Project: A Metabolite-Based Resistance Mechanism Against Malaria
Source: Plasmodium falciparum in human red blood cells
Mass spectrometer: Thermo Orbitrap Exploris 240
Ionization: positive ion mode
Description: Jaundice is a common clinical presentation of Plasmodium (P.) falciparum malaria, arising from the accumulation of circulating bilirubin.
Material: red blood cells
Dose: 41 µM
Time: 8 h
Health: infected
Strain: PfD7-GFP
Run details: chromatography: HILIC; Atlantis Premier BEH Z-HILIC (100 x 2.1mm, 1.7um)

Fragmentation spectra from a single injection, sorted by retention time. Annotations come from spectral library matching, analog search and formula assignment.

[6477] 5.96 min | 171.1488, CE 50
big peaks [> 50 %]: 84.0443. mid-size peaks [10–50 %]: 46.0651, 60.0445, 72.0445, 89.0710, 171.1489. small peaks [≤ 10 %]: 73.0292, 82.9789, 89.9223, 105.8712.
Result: C9H19N2O+; most likely C9H18N2O as [M+H]+. No structure assigned.
Assigned peaks: 46.0651: C2H8N+ (loss of C7H11NO); 60.0445: C2H6NO+ (loss of C7H13N); 72.0445: C3H6NO+ (loss of C6H13N); 84.0443: C4H6NO+ (loss of C5H13N); 89.0710: C3H9N2O+ (loss of C6H10); 171.1489: precursor

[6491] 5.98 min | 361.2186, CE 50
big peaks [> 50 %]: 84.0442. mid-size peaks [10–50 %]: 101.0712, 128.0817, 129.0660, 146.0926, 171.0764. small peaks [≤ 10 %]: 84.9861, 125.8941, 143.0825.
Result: Best formula C14H28N6O5 as [M+H]+; not identified further.
Assigned peaks: 84.0442: C4H6NO+; 101.0712: C4H9N2O+; 128.0817: C5H10N3O+; 129.0660: C5H9N2O2+; 146.0926: C5H12N3O2+; 171.0764: C7H11N2O3+ (loss of C7H18N4O2)

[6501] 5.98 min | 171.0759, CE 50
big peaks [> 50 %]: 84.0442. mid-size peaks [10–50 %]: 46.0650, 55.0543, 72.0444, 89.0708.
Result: Ion formula C7H11N2O3+; adduct and structure open.
Possible structures (probability): CC(=O)NC(=O)C1CCC(=O)N1 as [M+H]+ (in silico) (0.10); Aceglutamide, CC(=O)NC(CCC(N)=O)C(=O)O as [M+H-H2O]+ (0.05); none of these (0.85)
Assigned peaks: 46.0650: C2H8N+ (loss of C5H3NO3); 55.0543: C4H7+ (loss of C3H4N2O3); 72.0444: C3H6NO+ (loss of C4H5NO2); 84.0442: C4H6NO+ (loss of C3H5NO2); 89.0708: C3H9N2O+ (loss of C4H2O2)

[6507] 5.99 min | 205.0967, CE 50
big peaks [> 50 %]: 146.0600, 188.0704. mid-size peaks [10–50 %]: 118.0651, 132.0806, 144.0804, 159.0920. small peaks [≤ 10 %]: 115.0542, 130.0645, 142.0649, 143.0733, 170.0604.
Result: [M+H]+ of Tryptophan (C11H12N2O2); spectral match. NC(Cc1c[nH]c2ccccc12)C(=O)O.
Assigned peaks: 115.0542: C9H7+ (loss of C2H6N2O2); 118.0651: C8H8N+ (loss of C3H5NO2); 130.0645: C9H8N+ indolylmethyl (quinolinium); 132.0806: C9H10N+ (loss of C2H3NO2); 142.0649: C10H8N+ (loss of CH5NO2); 144.0804: C10H10N+ (loss of CH3NO2); 146.0600: C9H8NO+ (loss of C2H5NO); 159.0920: C10H11N2+ tryptophan immonium; 170.0604: C11H8NO+ (loss of H2O + NH3); 188.0704: C11H10NO2+ (loss of NH3)

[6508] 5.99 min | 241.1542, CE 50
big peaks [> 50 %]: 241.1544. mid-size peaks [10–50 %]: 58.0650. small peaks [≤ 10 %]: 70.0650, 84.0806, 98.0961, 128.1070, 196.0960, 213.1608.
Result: Ion formula C12H21N2O3+; adduct and structure open.
Possible structures (probability): N,N-dimethyl-prolyl-proline, C[N+]1(C)CCCC1C(=O)N1CCCC1C(=O)O as [M]+ (0.30); CN(C)CCC=CC(=O)N1CCCC1C(=O)O as [M+H]+ (in silico) (0.03); none of these (0.67)
Assigned peaks: 58.0650: C3H8N+ (loss of C9H13NO3); 70.0650: C4H8N+ (loss of C8H13NO3); 84.0806: C5H10N+ (loss of C7H11NO3); 98.0961: C6H12N+ (loss of C6H9NO3); 128.1070: C7H14NO+ (loss of C5H7NO2); 196.0960: C10H14NO3+ (loss of C2H7N); 241.1544: precursor

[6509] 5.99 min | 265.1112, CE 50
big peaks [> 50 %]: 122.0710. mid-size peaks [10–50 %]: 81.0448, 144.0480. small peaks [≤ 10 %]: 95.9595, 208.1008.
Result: Ion formula C12H17N4OS+; adduct and structure open. Class: Diazines.
Assigned peaks: 81.0448: C4H5N2+ (loss of C8H12N2OS); 122.0710: C6H8N3+ (loss of C6H9NOS); 144.0480: C6H10NOS+ (loss of C6H7N3)

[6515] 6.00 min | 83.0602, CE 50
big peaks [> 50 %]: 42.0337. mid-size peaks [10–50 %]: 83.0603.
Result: Ion formula C4H7N2+; adduct and structure open.
Assigned peaks: 42.0337: C2H4N+ (loss of C2H3N); 83.0603: precursor

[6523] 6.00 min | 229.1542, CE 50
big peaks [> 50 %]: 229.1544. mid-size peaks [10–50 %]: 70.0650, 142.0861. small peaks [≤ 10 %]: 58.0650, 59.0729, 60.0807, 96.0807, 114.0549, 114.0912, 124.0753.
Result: Ion formula C11H21N2O3+; adduct and structure open. Class: Carboxylic acids and derivatives.
Assigned peaks: 58.0650: C3H8N+ (loss of C8H13NO3); 60.0807: C3H10N+ (loss of C8H11NO3); 70.0650: C4H8N+ (loss of C7H13NO3); 96.0807: C6H10N+ (loss of C5H11NO3); 114.0549: C5H8NO2+ (loss of C6H13NO); 114.0912: C6H12NO+ (loss of C5H9NO2); 124.0753: C7H10NO+ (loss of C4H11NO2); 142.0861: C7H12NO2+ (loss of C4H9NO); 229.1544: precursor

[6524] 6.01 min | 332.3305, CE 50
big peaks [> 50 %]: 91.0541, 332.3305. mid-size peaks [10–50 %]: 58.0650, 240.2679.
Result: [M]+ of C23H42N: Benzyl-dimethyl-tetradecylammonium, CCCCCCCCCCCCCC[N+](C)(C)Cc1ccccc1, or an isomer much like it. Class: Benzene and substituted derivatives.
Possible structures for C23H42N [M]+ (probability): Benzyl-dimethyl-tetradecylammonium, CCCCCCCCCCCCCC[N+](C)(C)Cc1ccccc1 (0.97); none of these (0.03)
Assigned peaks: 58.0650: C3H8N+; 91.0541: C7H7+; 240.2679: C16H34N+ (loss of C7H8); 332.3305: precursor

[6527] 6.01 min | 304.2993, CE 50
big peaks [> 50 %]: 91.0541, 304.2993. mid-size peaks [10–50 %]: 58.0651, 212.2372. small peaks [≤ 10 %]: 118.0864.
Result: Ion formula C21H38N+; adduct and structure open.
Assigned peaks: 58.0651: C3H8N+; 91.0541: C7H7+; 212.2372: C14H30N+ (loss of C7H8); 304.2993: precursor

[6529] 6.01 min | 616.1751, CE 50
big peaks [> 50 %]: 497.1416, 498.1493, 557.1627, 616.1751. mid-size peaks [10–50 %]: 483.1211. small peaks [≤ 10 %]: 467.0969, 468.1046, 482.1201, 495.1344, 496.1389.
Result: No annotation.

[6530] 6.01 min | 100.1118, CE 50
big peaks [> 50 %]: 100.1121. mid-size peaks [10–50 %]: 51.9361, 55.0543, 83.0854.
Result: Ion formula C6H14N+; adduct and structure open.
Assigned peaks: 55.0543: C4H7+ (loss of C2H7N); 83.0854: C6H11+ (loss of NH3); 100.1121: precursor
